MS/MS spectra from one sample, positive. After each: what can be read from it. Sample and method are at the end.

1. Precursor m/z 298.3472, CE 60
52.896 1
53.003 2
55.055 3 C4H7+
57.034 1
57.071 51 C4H9+
58.030 16
67.055 2
71.086 15 C5H11+
85.102 3 C6H13+
86.061 2
88.076 5
102.092 8
102.128 3 C6H16N+
116.108 2
186.222 18 C12H28N+
241.815 1
250.112 1
298.347 100 precursor
ID: Ion formula C20H44N+; adduct and structure open. Likely class: Organonitrogen compounds. Observed at 12.1 min.

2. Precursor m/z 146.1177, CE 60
58.066 3
62.930 10
64.928 73
72.082 16 C4H10N+
73.029 100 C3H5O2+
74.033 2
74.097 19 C4H12N+
100.113 28 C6H14N+
105.954 2
118.123 2
121.966 2
122.970 2
123.965 41
146.118 33 precursor
ID: Ion formula C7H16NO2+; adduct and structure open. Observed at 12.3 min.

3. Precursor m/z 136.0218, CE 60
53.039 1
65.039 5 C5H5+
67.055 1
91.055 3
95.050 3
95.061 1
105.045 1
109.011 19 C6H5S+
136.022 100 precursor
ID: Ion formula C7H6NS+; adduct and structure open. Likely class: Benzothiazoles. Observed at 12.5 min.

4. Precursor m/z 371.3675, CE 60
55.055 44 C4H7+
57.071 13 C4H9+
67.055 85 C5H7+
69.071 31 C5H9+
79.055 37 C6H7+
81.071 100 C6H9+
83.086 16 C6H11+
91.055 17 C7H7+
91.059 5
93.071 46 C7H9+
95.086 85 C7H11+
97.102 5 C7H13+
105.070 6 C8H9+
107.086 24 C8H11+
109.101 45 C8H13+
121.102 16 C9H13+
123.117 7 C9H15+
135.117 19 C10H15+
149.133 15 C11H17+
163.148 6 C12H19+
285.009 5
371.365 5 precursor
ID: Ion formula C27H47+; adduct and structure open. Observed at 12.2 min.

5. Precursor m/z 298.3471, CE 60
55.055 1 C4H7+
57.071 31 C4H9+
71.086 13 C5H11+
74.959 1
101.918 1
102.128 6 C6H16N+
186.222 19 C12H28N+
298.347 100 precursor
ID: Ion formula C20H44N+; adduct and structure open. Likely class: Organonitrogen compounds. Observed at 12.5 min.

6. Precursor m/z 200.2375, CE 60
57.071 10 C4H9+
85.102 1 C6H13+
116.144 14 C7H18N+
200.238 100 precursor
ID: Ion formula C13H30N+; adduct and structure open. Likely class: Organonitrogen compounds. Observed at 12.4 min.

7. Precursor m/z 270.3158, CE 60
55.055 1
57.071 8 C4H9+
85.102 2 C6H13+
100.112 1 C6H14N+
102.128 4 C6H16N+
184.207 1 C12H26N+
186.222 13 C12H28N+
270.316 100 precursor
ID: Ion formula C18H40N+; adduct and structure open. Likely class: Organonitrogen compounds. Observed at 12.4 min.

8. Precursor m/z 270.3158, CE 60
57.071 7 C4H9+
85.102 1 C6H13+
102.128 3 C6H16N+
186.222 11 C12H28N+
270.316 100 precursor
ID: Ion formula C18H40N+; adduct and structure open. Likely class: Organonitrogen compounds. Observed at 12.3 min.

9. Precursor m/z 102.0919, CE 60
56.050 2 C3H6N+
58.066 45 C3H8N+
59.069 1
60.045 2 C2H6NO+
61.041 5
61.049 2
71.074 1
72.082 2 C4H10N+
74.061 1
74.097 9 C4H12N+
84.081 1
102.092 100 precursor
ID: Ion formula C5H12NO+; adduct and structure open. Observed at 12.5 min.

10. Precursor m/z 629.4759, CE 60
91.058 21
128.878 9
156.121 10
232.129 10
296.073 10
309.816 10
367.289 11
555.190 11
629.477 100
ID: No annotation. Observed at 12.4 min.

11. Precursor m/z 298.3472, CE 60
53.003 1
55.055 1 C4H7+
57.071 25 C4H9+
71.086 11 C5H11+
85.102 2 C6H13+
101.017 1
102.128 5 C6H16N+
186.222 20 C12H28N+
226.229 1
298.347 100 precursor
ID: Ion formula C20H44N+; adduct and structure open. Likely class: Organonitrogen compounds. Observed at 12.3 min.

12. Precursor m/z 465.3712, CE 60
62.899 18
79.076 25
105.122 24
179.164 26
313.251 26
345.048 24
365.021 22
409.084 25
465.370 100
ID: No confident match or formula. Observed at 12.2 min.

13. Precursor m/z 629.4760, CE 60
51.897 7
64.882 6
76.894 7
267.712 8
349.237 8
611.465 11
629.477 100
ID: No annotation. Observed at 12.1 min.

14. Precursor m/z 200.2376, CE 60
57.071 16 C4H9+
85.102 4 C6H13+
114.128 1
116.144 37 C7H18N+
146.932 1
200.238 100 precursor
ID: Ion formula C13H30N+; adduct and structure open. Likely class: Organonitrogen compounds. Observed at 12.2 min.

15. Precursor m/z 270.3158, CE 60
57.071 11 C4H9+
85.102 3 C6H13+
102.129 6 C6H16N+
131.911 1
184.207 1 C12H26N+
186.222 14 C12H28N+
270.316 100 precursor
ID: Ion formula C18H40N+; adduct and structure open. Likely class: Organonitrogen compounds. Observed at 12.1 min.

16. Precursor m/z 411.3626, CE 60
55.055 100 C4H7+
57.071 12 C4H9+
59.050 17 C3H7O+
67.055 36 C5H7+
69.071 61 C5H9+
73.029 10
79.055 29 C6H7+
81.071 44 C6H9+
83.086 69 C6H11+
87.045 9
91.055 33 C7H7+
93.071 15 C7H9+
95.086 38 C7H11+
97.066 71 C6H9O+
105.070 17 C8H9+
107.086 29 C8H11+
109.065 52 C7H9O+
109.102 10 C8H13+
117.070 9 C9H9+
119.086 17 C9H11+
133.102 17 C10H13+
159.117 8 C12H15+
ID: C29H47O+; most likely C29H46O as [M+H]+. No structure assigned. Likely class: Steroids and steroid derivatives. Observed at 12.1 min.
Ranked candidates for C29H46O [M+H]+: Stigmasta-4,22-dien-3-one, CCC(C=CC(C)C1CCC2C3CCC4=CC(=O)CCC4(C)C3CCC12C)C(C)C: 0.43; CCOC1=CC2=CCC3C(CCC4(C)C(C(C)C=CCC(C)C)CCC34)C2(C)CC1: 0.10; C=C1CCC(O)CC1=CC=C1CCCC2(C)C1CCC2C(C)C=CC(CC)C(C)C: 0.05; CC(=CC(C)C1CCC2C3CCC4=CC(=O)CCC4(C)C3CCC12C)C(C)C(C)C: 0.03; none of these: 0.39

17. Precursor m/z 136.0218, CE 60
53.040 1
53.998 1
54.035 1 C3H4N+
55.043 1
65.040 5 C5H5+
67.055 2
79.055 1
81.071 1
91.055 3
95.050 4
95.061 1
95.086 1
109.011 21 C6H5S+
109.077 2
110.014 1
136.022 100 precursor
ID: Ion formula C7H6NS+; adduct and structure open. Likely class: Benzothiazoles. Observed at 12.1 min.

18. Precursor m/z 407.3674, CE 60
55.055 36 C4H7+
67.055 53 C5H7+
69.071 62 C5H9+
79.055 48 C6H7+
81.071 100 C6H9+
91.055 46 C7H7+
93.071 36 C7H9+
95.086 65 C7H11+
105.070 70 C8H9+
107.086 40 C8H11+
109.102 34 C8H13+
117.070 23 C9H9+
119.086 41 C9H11+
121.102 20 C9H13+
131.086 22 C10H11+
133.101 18 C10H13+
143.086 17 C11H11+
145.101 16 C11H13+
147.117 16 C11H15+
157.102 14 C12H13+
159.117 19 C12H15+
407.368 17 precursor
ID: Ion formula C30H47+; adduct and structure open. Observed at 12.2 min.

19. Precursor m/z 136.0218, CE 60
53.039 1
54.035 1
65.039 5 C5H5+
81.071 1
91.055 3
95.050 3
95.061 1
95.086 1
109.011 21 C6H5S+
109.077 1
110.015 1
121.089 1
136.022 100 precursor
ID: Ion formula C7H6NS+; adduct and structure open. Likely class: Benzothiazoles. Observed at 12.3 min.

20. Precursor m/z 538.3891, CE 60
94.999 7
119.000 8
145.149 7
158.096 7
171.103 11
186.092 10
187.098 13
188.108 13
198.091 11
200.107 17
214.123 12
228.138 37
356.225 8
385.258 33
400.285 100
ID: Unknown. Observed at 12.1 min.

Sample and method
Mass spectrometer: Thermo Q Exactive Orbitrap
Run type: pooled QC
Run details: chromatography: Reversed phase; ACQUITY UPLC HSS T3 (100 x 2.1mm, 1.8um); duration: 2 weeks; material: Feces
Project: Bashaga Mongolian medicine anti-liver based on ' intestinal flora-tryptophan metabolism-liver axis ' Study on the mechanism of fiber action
